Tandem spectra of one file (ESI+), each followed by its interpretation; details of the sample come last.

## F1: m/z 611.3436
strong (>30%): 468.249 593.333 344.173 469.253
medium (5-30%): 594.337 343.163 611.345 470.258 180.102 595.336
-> Likely formula C33H46N4O7 ([M+H]+, ion C33H47N4O7+). Estimated probability 0.97. Elutes at 2.9 min.
Possible structures for C33H46N4O7 [M+H]+ (probability): CCC1C(C=C2NC(Cc3[nH]c(CC4NC(=O)C(C(C)O)=C4C)c(C)c3CCC(=O)O)=C(CCC(=O)O)C2C)NC(=O)C1C 0.06 | CC=C1C(O)NC(Cc2[nH]c(C=c3[nH]c(=C(O)C4NC(=O)C(C)C4CC)c(C)c3CCC(=O)O)c(CCC(=O)O)c2C)C1C 0.06 | other 0.88
Fragment ions: 611.345 = C33H47N4O7+ (precursor) | 593.333 = C33H45N4O6+ (loss of H2O) | 468.249 = C26H34N3O5+ (loss of C7H13NO2) | 344.173 = C19H24N2O4+• | 343.163 = C16H25NO7+• | 180.102 = C10H14NO2+

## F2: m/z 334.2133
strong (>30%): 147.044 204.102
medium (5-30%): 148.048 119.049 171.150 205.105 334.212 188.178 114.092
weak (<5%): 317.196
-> Likely formula C18H27N3O3 ([M+H]+, ion C18H28N3O3+). Estimated probability 0.99. Elutes at 2.4 min.
Possible structures for C18H27N3O3 [M+H]+ (probability): CC(=O)NCCCCNCCCNC(=O)C=Cc1ccc(O)cc1 (in silico) 0.16 | CC(=O)NCCCNCCCCNC(=O)C=Cc1ccc(O)cc1 (in silico) 0.08 | other 0.76
Fragment ions: 334.212 = C18H28N3O3+ (precursor) | 204.102 = C12H14NO2+ (loss of C6H14N2O) | 171.150 = C9H19N2O+ (loss of C9H9NO2) | 147.044 = C9H7O2+ (loss of C9H21N3O) | 119.049 = C8H7O+ | 114.092 = C6H12NO+

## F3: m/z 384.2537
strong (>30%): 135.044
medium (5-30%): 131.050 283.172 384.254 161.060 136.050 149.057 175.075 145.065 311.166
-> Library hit: guineensine; C24H33NO3; [M+H]+; CC(C)CNC(=O)C=CC=CCCCCCCC=Cc1ccc2c(c1)OCO2. The spectrum does not place double bonds or branches. Elutes at 6.0 min.
Fragment ions: 384.254 = C24H34NO3+ (precursor) | 311.166 = C20H23O3+ (loss of C4H11N) | 175.075 = C11H11O2+ | 161.060 = C10H9O2+ | 145.065 = C10H9O+ | 135.044 = C8H7O2+ | 131.050 = C9H7O+

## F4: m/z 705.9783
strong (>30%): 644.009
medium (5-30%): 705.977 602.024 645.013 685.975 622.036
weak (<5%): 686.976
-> Formula only (level 4): C19H22FNO20S2, [M+K]+. Elutes at 0.6 min.
Fragment ions: 705.977 = C19H22FKNO20S2+ (precursor) | 685.975 = C19H21KNO20S2+ (loss of HF) | 644.009 = C19H22FKO19S+• | 622.036 = C18H21FNO20S+ (loss of CHKS) | 602.024 = C17H22FKNO17S+ (loss of C2O3S)

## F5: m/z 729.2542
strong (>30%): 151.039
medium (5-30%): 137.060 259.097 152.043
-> Ion formula C40H41O13+; adduct and structure open. Estimated probability 0.95. Elutes at 3.5 min.
Fragment ions: 259.097 = C15H15O4+ | 151.039 = C8H7O3+ | 137.060 = C8H9O2+

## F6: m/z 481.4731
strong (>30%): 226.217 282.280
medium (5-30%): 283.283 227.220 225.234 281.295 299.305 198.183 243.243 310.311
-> Likely formula C30H60N2O2 ([M+H]+, ion C30H61N2O2+). Estimated probability 0.97. Elutes at 8.8 min.
Possible structures for C30H60N2O2 [M+H]+ (probability): CCCCCCCCCCCCCCCC(=O)NCCNC(=O)CCCCCCCCCCC (in silico) 0.18 | other 0.82
Fragment ions: 310.311 = C20H40NO+ (loss of C10H21NO) | 282.280 = C18H36NO+ (loss of C12H25NO) | 281.295 = C18H37N2+ | 243.243 = C14H31N2O+ | 226.217 = C14H28NO+ | 225.234 = C14H29N2+

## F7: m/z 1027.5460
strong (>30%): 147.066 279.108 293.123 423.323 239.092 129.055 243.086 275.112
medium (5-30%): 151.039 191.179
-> Likely formula C52H82O20 ([M+H]+, ion C52H83O20+). Estimated probability 0.96. Elutes at 3.8 min.
Possible structures for C52H82O20 [M+H]+ (probability): C=C1CCC2(C(=O)OC3OC(CO)C(O)C(O)C3O)CCC3(C)C(=CCC4C5(C)CCC(OC6OCC(O)C(O)C6OC6OC(C)C(O)C(OC7OC(C)C(O)C(O)C7O)C6O)C(C)(C)C5CCC43C)C2C1 (in silico) 0.17 | C=C1CCC2(C(=O)O)CCC3(C)C(=CCC4C5(C)CCC(OC6OCC(O)C(O)C6OC6OC(C)C(O)C(OC7OC(CO)C(O)C(OC8OC(C)C(O)C(O)C8O)C7O)C6O)C(C)(C)C5CCC43C)C2C1 0.08 | other 0.75
Fragment ions: 293.123 = C12H21O8+ | 279.108 = C11H19O8+ | 243.086 = C11H15O6+ | 239.092 = C12H15O5+ | 191.179 = C14H23+ | 151.039 = C8H7O3+ | 147.066 = C6H11O4+ | 129.055 = C6H9O3+

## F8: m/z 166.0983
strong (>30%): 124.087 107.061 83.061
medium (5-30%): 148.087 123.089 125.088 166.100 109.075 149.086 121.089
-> Likely formula C8H11N3O ([M+H]+, ion C8H12N3O+). Estimated probability 0.97. Elutes at 10.0 min.
Fragment ions: 148.087 = C8H10N3+ (loss of H2O) | 124.087 = C6H10N3+ (loss of C2H2O) | 107.061 = C6H7N2+ (loss of C2H5NO) | 83.061 = C4H7N2+ (loss of C4H5NO)

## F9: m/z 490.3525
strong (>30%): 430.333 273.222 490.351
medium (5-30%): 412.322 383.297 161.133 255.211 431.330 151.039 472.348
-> Likely formula C29H47NO5 ([M+H]+, ion C29H48NO5+). Estimated probability 0.92. Elutes at 3.2 min.
Possible structures for C29H47NO5 [M+H]+ (probability): CC(=O)OC1CC(CO)CNC12OC1CC3C4CCC5CC(O)CCC5(C)C4CCC3(C)C1C2C (in silico) 0.15 | CC(=O)OC1CCC2(C)C(CCC3C2CCC2(C)C3CC3OC4(NCC(CO)CC4O)C(C)C32)C1 (in silico) 0.03 | other 0.82
Fragment ions: 490.351 = C29H48NO5+ (precursor) | 430.333 = C27H44NO3+ (loss of C2H4O2) | 412.322 = C27H42NO2+ (loss of C2H6O3) | 273.222 = C19H29O+ | 255.211 = C19H27+ | 161.133 = C12H17+ | 151.039 = C8H7O3+

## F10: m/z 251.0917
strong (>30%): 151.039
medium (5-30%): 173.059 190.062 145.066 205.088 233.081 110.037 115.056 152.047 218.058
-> Ion formula C13H15O5+; adduct and structure open. This ion alone may not settle the call. Estimated probability 0.98. Elutes at 2.8 min.
Fragment ions: 233.081 = C13H13O4+ (loss of H2O) | 190.062 = C11H10O3+• | 173.059 = C11H9O2+ (loss of C2H6O3) | 151.039 = C8H7O3+ (loss of C5H8O2) | 145.066 = C10H9O+ (loss of C3H6O4) | 110.037 = C6H6O2+•

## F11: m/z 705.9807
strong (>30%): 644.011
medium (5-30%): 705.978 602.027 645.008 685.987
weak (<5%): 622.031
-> Formula only (level 4): C19H22FNO20S2, [M+K]+. Elutes at 1.2 min.
Fragment ions: 705.978 = C19H22FKNO20S2+ (precursor) | 645.008 = C18H21FKNO19S+• | 644.011 = C19H22FKO19S+• | 622.031 = C19H21KNO20+ (loss of HFS2) | 602.027 = C19H22O18S2+•

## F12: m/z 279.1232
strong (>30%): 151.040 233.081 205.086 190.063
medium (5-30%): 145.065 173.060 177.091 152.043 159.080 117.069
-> Likely formula C15H18O5 ([M+H]+, ion C15H19O5+). Estimated probability 0.93. Elutes at 3.4 min.
Fragment ions: 233.081 = C13H13O4+ (loss of C2H6O) | 205.086 = C12H13O3+ (loss of C3H6O2) | 190.063 = C11H10O3+• | 177.091 = C11H13O2+ (loss of C4H6O3) | 173.060 = C11H9O2+ (loss of C4H10O3) | 159.080 = C11H11O+ (loss of C4H8O4) | 151.040 = C8H7O3+ (loss of C7H12O2) | 145.065 = C10H9O+ (loss of C5H10O4)
